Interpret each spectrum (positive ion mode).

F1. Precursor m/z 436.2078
75.045:240 C3H7O2+,
93.055:432 C3H9O3+,
106.065:90 C7H8N+,
132.045:999 C8H6NO+,
149.024:30,
150.055:384 C8H8NO2+,
225.102:92 C14H13N2O+,
269.092:322,
287.102:68,
305.114:84 C15H17N2O5+,
309.123:40,
327.134:270,
343.130:51 C18H19N2O5+,
345.144:80,
361.140:100 C18H21N2O6+,
401.170:125,
419.180:26
Best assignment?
Ion formula C21H30N3O7+; adduct and structure open. Another ion of the same compound would help confirm this. (p = 0.91). tR 386 s.

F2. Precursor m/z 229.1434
81.070:58 C6H9+,
91.055:52 C7H7+,
93.070:23,
97.065:30,
105.070:89 C8H9+,
107.086:28,
109.065:21,
119.086:81 C9H11+,
121.101:37,
123.117:42 C9H15+,
133.101:31,
147.117:595 C11H15+,
149.096:62 C10H13O+,
157.101:29,
165.127:397 C11H17O+,
175.112:108 C12H15O+,
193.122:999 C12H17O2+,
211.133:211 C12H19O3+,
229.143:217 precursor
Identity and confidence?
Ion formula C12H21O4+; adduct and structure open. (p = 1.00). tR 387 s.

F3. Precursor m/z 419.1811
75.045:143 C3H7O2+,
90.977:107,
91.952:101,
93.055:172 C3H9O3+,
98.121:54,
106.066:76 C7H8N+,
132.045:999 C8H6NO+,
150.055:301 C8H8NO2+,
174.088:72,
215.195:79,
269.093:120 C15H13N2O3+
Which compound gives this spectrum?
Ion C21H27N2O7+, likely [M+H]+ of C21H26N2O7; structure open. Likely class: Carboxylic acids and derivatives. (p = 0.90). tR 387 s.

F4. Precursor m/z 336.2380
89.060:45 C4H9O2+,
107.086:122 C8H11+,
125.096:999 C8H13O+,
133.086:30,
195.123:197 C8H19O5+,
336.234:39
What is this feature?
Ion C16H34NO6+, likely [M+NH4]+ of C16H30O6; structure open. Likely class: Organooxygen compounds. (p = 0.99). tR 390 s.

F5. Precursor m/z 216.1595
79.055:70 C6H7+,
81.071:129 C6H9+,
93.070:155 C7H9+,
95.086:62 C7H11+,
97.065:82 C6H9O+,
97.102:82 C7H13+,
107.086:78 C8H11+,
111.117:49 C8H15+,
119.086:63 C9H11+,
121.101:554,
131.086:53 C10H11+,
135.117:87 C10H15+,
138.128:158 C9H16N+,
139.112:359 C9H15O+,
149.096:117 C10H13O+,
156.138:102 C9H18NO+,
163.112:243 C11H15O+,
166.123:115 C10H16NO+,
167.107:41 C10H15O2+,
181.122:420 C11H17O2+,
184.133:999 C10H18NO2+,
199.133:191 C11H19O3+
Best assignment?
Ion C11H22NO3+, likely [M+H]+ of C11H21NO3; structure open. Likely class: Fatty Acyls. (p = 0.98). tR 392 s.

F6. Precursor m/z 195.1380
79.055:170 C6H7+,
81.070:203 C6H9+,
85.065:141 C5H9O+,
91.055:233 C7H7+,
93.070:434 C7H9+,
95.050:139 C6H7O+,
95.086:150 C7H11+,
97.065:322 C6H9O+,
107.086:293 C8H11+,
109.102:133 C8H13+,
111.081:207 C7H11O+,
119.086:999 C9H11+,
121.101:174,
131.086:138 C10H11+,
133.101:351 C10H13+,
135.081:160 C9H11O+,
135.117:957 C10H15+,
137.096:310 C9H13O+,
149.133:306 C11H17+,
159.117:488 C12H15+,
177.127:816 C12H17O+,
195.138:730 precursor
What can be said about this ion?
Ion formula C12H19O2+; adduct and structure open. (p = 1.00). tR 394 s.

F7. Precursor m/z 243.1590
81.070:96 C6H9+,
91.055:75 C7H7+,
93.070:71 C7H9+,
95.050:643 C6H7O+,
95.086:61 C7H11+,
97.065:70 C6H9O+,
99.044:142 C5H7O2+,
105.070:80 C8H9+,
109.065:96 C7H9O+,
119.086:83 C9H11+,
121.101:57,
129.070:57 C10H9+,
145.101:63 C11H13+,
147.117:117 C11H15+,
149.096:80 C10H13O+,
161.132:198 C12H17+,
165.127:71 C11H17O+,
171.117:92 C13H15+,
179.143:77 C12H19O+,
189.127:163 C13H17O+,
207.138:896 C13H19O2+,
225.148:999 C13H21O3+
Best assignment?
Ion formula C13H23O4+; adduct and structure open. (p = 1.00). tR 395 s.

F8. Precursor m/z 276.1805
81.070:109,
83.050:37 C5H7O+,
85.065:157 C5H9O+,
95.086:38 C7H11+,
111.044:266 C6H7O2+,
123.117:77 C9H15+,
135.117:44 C10H15+,
145.101:80 C11H13+,
149.133:70 C11H17+,
159.117:97 C12H15+,
163.112:63 C11H15O+,
167.143:184 C11H19O+,
177.127:110 C12H17O+,
187.112:68 C13H15O+,
195.138:250 C12H19O2+,
205.122:233 C13H17O2+,
211.021:91,
213.168:53,
223.133:386 C13H19O3+,
241.032:40,
241.143:999 C13H21O4+,
259.042:235
What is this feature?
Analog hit: 4-Oxododecanedioic acid | O=C(O)CCCCCCCC(=O)CCC(=O)O | [M+NH4]+ | delta +14.0157 | +CH2. That gives C13H22O5 ([M+NH4]+). The formula is firmer than the structure. tR 398 s.

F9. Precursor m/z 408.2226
83.050:56 C5H7O+,
87.045:20,
89.060:31,
99.045:21,
101.060:135 C5H9O2+,
111.044:259 C6H7O2+,
129.055:253 C6H9O3+,
133.086:38,
147.065:141 C6H11O4+,
155.070:268 C8H11O3+,
173.081:999 C8H13O4+,
179.107:40 C11H15O2+,
183.101:71 C10H15O3+,
197.117:28,
201.112:265 C10H17O4+,
227.126:44,
245.138:111,
373.186:681 C18H29O8+,
391.233:41
Which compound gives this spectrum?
Ion C18H34NO9+, likely [M+NH4]+ of C18H30O9; structure open. (p = 1.00). tR 400 s.
Ranked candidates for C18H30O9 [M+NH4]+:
- O=C(O)CCCCC(=O)OCCCCOC(=O)CCCCC(=O)OCCO (in silico): 0.13
- something else: 0.87

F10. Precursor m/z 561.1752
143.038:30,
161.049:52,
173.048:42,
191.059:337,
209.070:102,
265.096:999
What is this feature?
No confident match or formula. tR 401 s.

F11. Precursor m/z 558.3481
89.060:122 C4H9O2+,
97.102:48 C7H13+,
99.045:23,
125.096:44 C8H13O+,
133.086:52 C6H13O3+,
177.112:24,
197.118:27,
215.128:999 C11H19O4+,
259.154:168 C13H23O5+,
303.181:113 C15H27O6+,
347.207:51,
523.308:44
What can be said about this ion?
Ion C25H52NO12+, likely [M+NH4]+ of C25H48O12; structure open. (p = 1.00). tR 402 s.
Ranked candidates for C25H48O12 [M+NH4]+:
- O=C(O)CCCCCCCC(=O)OCCOCCOCCOCCOCCOCCOCCOCCO (in silico): 0.13
- O=C(CCCCCCCC(=O)OCCOCCOCCOCCO)OCCOCCOCCOCCO (in silico): 0.09
- something else: 0.78

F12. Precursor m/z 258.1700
79.055:24 C6H7+,
81.070:27 C6H9+,
91.055:44 C7H7+,
93.070:32 C7H9+,
105.070:21 C8H9+,
107.050:27 C7H7O+,
109.065:31 C7H9O+,
121.065:201 C8H9O+,
135.117:42 C10H15+,
141.070:47 C11H9+,
145.101:42 C11H13+,
159.117:142 C12H15+,
169.101:251 C13H13+,
177.127:104 C12H17O+,
187.112:418 C13H15O+,
195.138:115,
205.122:999 C13H17O2+,
223.133:336 C13H19O3+,
241.143:899 C13H21O4+
What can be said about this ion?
Level 3: related to the [M+H]+ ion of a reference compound, NC(CCCCCC(=O)O)CCCCC(=O)O, with +C (+12.0000 Da). That gives C13H23NO4 ([M+H]+). The formula is firmer than the structure. tR 404 s.

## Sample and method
Acquired on: Q Exactive
Run type: blank
Study: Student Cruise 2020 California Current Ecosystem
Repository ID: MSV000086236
